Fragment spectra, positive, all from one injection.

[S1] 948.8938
95.085 33 C7H11+
97.101 17 C7H13+
109.101 27 C8H13+
111.117 9 C8H15+
121.101 10 C9H13+
123.116 13 C9H15+
135.117 9 C10H15+
137.133 8 C10H17+
149.132 6 C11H17+
151.148 6 C11H19+
163.146 5
173.096 7 C12H13O+
191.179 5 C14H23+
247.242 9 C18H31+
311.294 100 C20H39O2+
564.642 8 C39H82N+
647.597 33 C42H79O4+
649.612 15 C42H81O4+
Interpretation: Likely formula C60H114O6 ([M+NH4]+, ion C60H118NO6+). Class: Glycerolipids. Elutes at 4432 s.

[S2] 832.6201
91.054 46 C7H7+
93.070 43 C7H9+
95.085 48 C7H11+
105.070 39 C8H9+
107.085 30 C8H11+
109.101 21 C8H13+
117.070 18 C9H9+
119.085 44 C9H11+
121.101 30 C9H13+
131.085 30 C10H11+
133.101 33 C10H13+
135.117 19 C10H15+
184.073 100 C5H15NO4P+
348.362 70 C24H46N+
361.274 17 C23H37O3+
374.377 27 C26H48N+
387.289 96 C25H39O3+
446.339 31
Interpretation: The ion is C49H87NO7P+. Elutes at 3715 s.

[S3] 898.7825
93.069 6 C7H9+
95.085 20 C7H11+
97.101 5 C7H13+
107.085 6 C8H11+
109.101 12 C8H13+
121.101 12 C9H13+
123.117 9 C9H15+
135.117 12 C10H15+
137.132 5 C10H17+
149.132 7 C11H17+
163.148 5 C12H19+
245.226 5 C18H29+
263.237 15 C18H31O+
265.252 11 C18H33O+
339.289 5 C21H39O3+
599.503 62 C39H67O4+
601.518 100 C39H69O4+
603.533 10 C39H71O4+
Interpretation: triacylglycerol; TG 54:5; C57H100O6; [M+NH4]+. Elutes at 4261 s.

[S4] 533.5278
95.085 66 C7H11+
97.101 29 C7H13+
109.065 16 C7H9O+
109.101 100 C8H13+
111.117 19 C8H15+
113.059 80 C6H9O2+
121.101 17 C9H13+
123.080 31 C8H11O+
123.117 83 C9H15+
127.075 19 C7H11O2+
137.096 30 C9H13O+
137.132 61 C10H17+
151.112 20 C10H15O+
151.148 44 C11H19+
155.106 21 C9H15O2+
165.127 19 C11H17O+
165.164 20 C12H21+
179.143 17 C12H19O+
Interpretation: The ion is C36H69O2+. Elutes at 3719 s.

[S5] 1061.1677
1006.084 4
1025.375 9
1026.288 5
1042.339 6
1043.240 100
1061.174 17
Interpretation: Unassigned. Elutes at 4556 s.

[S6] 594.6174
95.085 9 C7H11+
109.101 7 C8H13+
123.117 4 C9H15+
239.237 32 C16H31O+
267.268 81 C18H35O+
282.279 4 C18H36NO+
295.299 80 C20H39O+
296.331 7 C20H42N+
300.326 5 C19H42NO+
310.310 8 C20H40NO+
323.331 41 C22H43O+
324.362 7 C22H46N+
328.357 4 C21H46NO+
338.342 6 C22H44NO+
352.393 5 C24H50N+
565.611 10
576.607 17 C39H78NO+
594.618 100 C39H80NO2+ precursor
Interpretation: Ion C39H80NO2+; neutral C39H79NO2, RDBE 1; structure open. Elutes at 3863 s.

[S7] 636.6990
254.284 8 C17H36N+
268.300 1 C18H38N+
282.315 15 C19H40N+
296.331 1 C20H42N+
310.347 15 C21H44N+
324.362 4 C22H46N+
338.378 10 C23H48N+
352.394 4 C24H50N+
356.388 1 C23H50NO+
482.530 3 C32H68NO+
548.612 17 C38H78N+
566.623 3 C38H80NO+
618.691 4 C43H88N+
636.701 100 C43H90NO+ precursor
Interpretation: Likely formula C43H89NO ([M+H]+, ion C43H90NO+). Class: Organonitrogen compounds. Elutes at 4566 s.

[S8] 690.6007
93.070 24 C7H9+
95.085 54 C7H11+
97.101 25 C7H13+
105.069 20 C8H9+
107.085 19 C8H11+
109.101 45 C8H13+
119.085 21 C9H11+
121.101 34 C9H13+
123.117 33 C9H15+
133.101 22 C10H13+
135.117 20 C10H15+
184.073 29 C9H12O4+•
217.195 18 C16H25+
315.268 36 C22H35O+
341.305 100 C21H41O3+
365.341 44 C24H45O2+
389.304 37 C25H41O3+
634.539 26 C39H72NO5+
Interpretation: The ion is C43H80NO5+. Class: Glycerolipids. Elutes at 3853 s.

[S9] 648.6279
95.085 50 C7H11+
97.101 76 C7H13+
98.104 17
109.101 97 C8H13+
110.104 21
111.116 100 C8H15+
112.120 18
123.117 71 C9H15+
124.120 18
125.132 45 C9H17+
126.135 12
127.111 12 C8H15O+
137.132 40 C10H17+
151.148 49 C11H19+
152.151 19
264.268 89 C18H34N+
282.277 29 C18H36NO+
630.614 21 C42H80NO2+
Interpretation: ceramide; Cer 18:1;O2/24:1; C42H81NO3; [M+H]+. Elutes at 3875 s.

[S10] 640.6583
296.331 92 C20H42N+
299.318 17
408.456 16 C28H58N+
422.472 13 C29H60N+
436.487 12 C30H62N+
450.503 11 C31H64N+
454.461 32 C29H60NO2+
464.519 11 C32H66N+
468.477 64 C30H62NO2+
482.493 58 C31H64NO2+
496.509 50 C32H66NO2+
510.524 50 C33H68NO2+
524.540 53 C34H70NO2+
538.555 54 C35H72NO2+
552.571 43 C36H74NO2+
566.587 21 C37H76NO2+
622.650 48 C41H84NO2+
640.660 100 C41H86NO3+ precursor
Interpretation: Tentative composition C41H86NO3+. This ion alone may not settle the call. Elutes at 3797 s.

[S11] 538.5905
160.169 4 C9H22NO+
300.326 28 C19H42NO+
338.378 38 C23H48N+
342.372 4 C22H48NO+
356.388 100 C23H50NO+
384.420 4 C25H54NO+
408.456 4 C28H58N+
426.466 8 C28H60NO+
482.529 6 C32H68NO+
538.585 6 C36H76NO+ precursor
Interpretation: The ion is C36H76NO+. Elutes at 4425 s.

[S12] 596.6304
268.300 3 C18H38N+
284.295 3 C18H38NO+
296.331 6 C20H42N+
297.334 3
310.310 2 C20H40NO+
311.314 2
312.326 4 C20H42NO+
324.362 5 C22H46N+
325.365 2
338.342 2
339.345 3
340.357 3 C22H46NO+
352.393 3 C24H50N+
550.591 4 C37H76NO+
560.612 2 C39H78N+
577.611 6
578.622 13 C39H80NO+
596.631 100 C39H82NO2+ precursor
Interpretation: Likely formula C39H81NO2 ([M+H]+, ion C39H82NO2+). Elutes at 3724 s.

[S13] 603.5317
93.070 9 C7H9+
95.085 40 C7H11+
97.101 23 C7H13+
107.085 9 C8H11+
109.101 29 C8H13+
111.117 13 C8H15+
121.101 31 C9H13+
123.117 12 C9H15+
135.117 33 C10H15+
137.132 6 C10H17+
139.112 4 C9H15O+
149.132 18 C11H17+
163.148 7 C12H19+
165.164 6 C12H21+
247.242 17 C18H31+
265.252 37 C18H33O+
266.256 4
603.534 100 C39H71O4+ precursor
Interpretation: The ion is C39H71O4+. Class: Glycerolipids. Elutes at 4327 s.

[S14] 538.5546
97.101 5 C7H13+
109.101 5 C8H13+
123.116 4 C9H15+
239.237 18 C16H31O+
267.267 19 C18H35O+
282.278 11 C18H36NO+
282.315 5 C19H40N+
298.310 10 C19H40NO+
310.309 10 C20H40NO+
366.408 5 C25H52N+
464.519 11 C32H66N+
520.543 100 C35H70NO+
Interpretation: Likely formula C35H71NO2 ([M+H]+, ion C35H72NO2+). Elutes at 3782 s.
Ranked candidates for C35H71NO2 [M+H]+: 2-(heptadecylamino)octadec-4-ene-1,3-diol, CCCCCCCCCCCCCC=CC(O)C(CO)NCCCCCCCCCCCCCCCCC (14%); something else (86%)

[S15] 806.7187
95.085 17 C7H11+
109.101 13 C8H13+
121.101 23 C9H13+
123.117 13 C9H15+
135.117 21 C10H15+
184.073 13
219.210 17 C16H27+
237.221 13 C16H29O+
299.258 18 C18H35O3+
311.258 16 C19H35O3+
313.273 17 C19H37O3+
521.456 18 C33H61O4+
533.455 23 C34H61O4+
535.471 100 C34H63O4+
547.471 23 C35H63O4+
549.486 35 C35H65O4+
561.488 13 C36H65O4+
563.502 13 C36H67O4+
Interpretation: Lipid: TG 47:2 (C50H92O6, [M+NH4]+). Elutes at 4221 s.

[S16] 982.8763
577.527 5
603.556 11 C36H75O6+
605.549 4 C39H73O4+
627.562 8
631.593 13
633.630 5 C46H81+
655.603 16 C44H79O3+
659.597 6 C43H79O4+
681.584 7 C45H77O4+
683.601 34
687.648 5 C42H87O6+
709.618 8
947.849 12
965.855 100 C63H113O6+
Interpretation: The ion is C63H116NO6+. Class: Glycerolipids. Elutes at 4382 s.

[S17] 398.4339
310.346 62 C21H44N+
311.355 7
312.362 5 C21H46N+
328.357 48 C21H46NO+
338.378 12 C23H48N+
356.389 3 C23H50NO+
398.435 100 C26H56NO+ precursor
Interpretation: The ion is C26H56NO+. Elutes at 4026 s.

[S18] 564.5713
282.315 11 C19H40N+
298.310 100 C19H40NO+
299.313 10
326.342 13 C21H44NO+
Interpretation: The ion is C37H74NO2+. Elutes at 4161 s.

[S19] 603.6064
95.085 74 C7H11+
97.101 51 C7H13+
109.101 100 C8H13+
111.117 44 C8H15+
113.059 25 C6H9O2+
121.101 31 C9H13+
123.117 89 C9H15+
125.132 19 C9H17+
135.117 23 C10H15+
137.132 70 C10H17+
141.091 16 C8H13O2+
149.132 23 C11H17+
155.107 25 C9H15O2+
163.148 19 C12H19+
165.164 31 C12H21+
179.179 21 C13H23+
183.138 24 C11H19O2+
585.597 26 C41H77O+
Interpretation: Formula only (level 4): ion C41H79O2+; adduct uncertain. Elutes at 3974 s.

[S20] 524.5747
272.295 5 C17H38NO+
282.315 100 C19H40N+
286.310 4 C18H40NO+
352.394 8 C24H50N+
394.440 7 C27H56N+
436.487 15 C30H62N+
524.576 35 C35H74NO+ precursor
Interpretation: Likely formula C35H74NO ([M]+, ion C35H74NO+). Class: Organonitrogen compounds. Elutes at 4359 s.

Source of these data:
Sample origin: Homo sapiens
MS platform: LTQ Orbitrap Velos
Preparation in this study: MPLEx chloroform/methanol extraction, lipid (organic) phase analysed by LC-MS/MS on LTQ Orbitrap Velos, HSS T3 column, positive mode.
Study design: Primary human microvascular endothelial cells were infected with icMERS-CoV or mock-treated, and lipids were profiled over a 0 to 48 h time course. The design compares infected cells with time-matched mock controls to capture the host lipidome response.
Treatment: mock infection
Material: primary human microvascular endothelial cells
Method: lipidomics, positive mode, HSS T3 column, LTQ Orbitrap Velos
Time: 0 h
Extract: MPLEx chloroform phase (lipids)
Dataset: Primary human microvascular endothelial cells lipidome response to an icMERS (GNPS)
Tags: omics, lipidomics, MERS-CoV
